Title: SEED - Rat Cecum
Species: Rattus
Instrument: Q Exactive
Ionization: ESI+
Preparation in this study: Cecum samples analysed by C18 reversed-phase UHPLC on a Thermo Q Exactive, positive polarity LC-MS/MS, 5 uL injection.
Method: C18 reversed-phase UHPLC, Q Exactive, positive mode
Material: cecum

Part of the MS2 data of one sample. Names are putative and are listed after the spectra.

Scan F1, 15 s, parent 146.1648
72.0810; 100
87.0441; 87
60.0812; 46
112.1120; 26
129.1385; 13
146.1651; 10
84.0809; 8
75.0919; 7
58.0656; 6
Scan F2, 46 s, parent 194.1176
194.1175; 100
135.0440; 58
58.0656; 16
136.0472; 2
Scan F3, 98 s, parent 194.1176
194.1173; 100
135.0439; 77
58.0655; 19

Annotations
F1 (146.1648): C7H19N3, seen as [M+H]+; assigned to spermidine, NCCCCNCCCN. Class: Organonitrogen compounds.
Structure candidates for C7H19N3 [M+H]+, most likely first: 0.94 spermidine, NCCCCNCCCN; 0.06 not listed
Peaks: 58.0656 C3H8N+ loss of C4H12N2; 60.0812 C3H10N+ loss of C4H10N2; 72.0810 C4H10N+ from *CCCCN; 75.0919 C3H11N2+ loss of C4H9N; 129.1385 C7H17N2+ loss of NH3; 146.1651 precursor
F2 (194.1176): Ion C11H16NO2+, likely [M+H]+ of C11H15NO2; structure open.
Structure candidates for C11H15NO2 [M+H]+, most likely first: 0.19 1,3-Benzodioxolylbutanamine, CCC(N)Cc1ccc2c(c1)OCO2; 0.04 3-[[ethyl(methyl)amino]methyl]benzoic acid, CCN(C)Cc1cccc(C(=O)O)c1; 0.77 not listed
Peaks: 58.0656 C3H8N+; 135.0440 C8H7O2+ loss of C3H9N; 194.1175 precursor
F3 (194.1176): Ion C11H16NO2+, likely [M+H]+ of C11H15NO2; structure open.
Structure candidates for C11H15NO2 [M+H]+, most likely first: 0.10 1,3-Benzodioxolylbutanamine, CCC(N)Cc1ccc2c(c1)OCO2; 0.06 CNC(C)Cc1cccc(C(=O)O)c1 (in silico); 0.05 3-[[ethyl(methyl)amino]methyl]benzoic acid, CCN(C)Cc1cccc(C(=O)O)c1; 0.79 not listed
Peaks: 58.0655 C3H8N+; 135.0439 C8H7O2+ loss of C3H9N; 194.1173 precursor
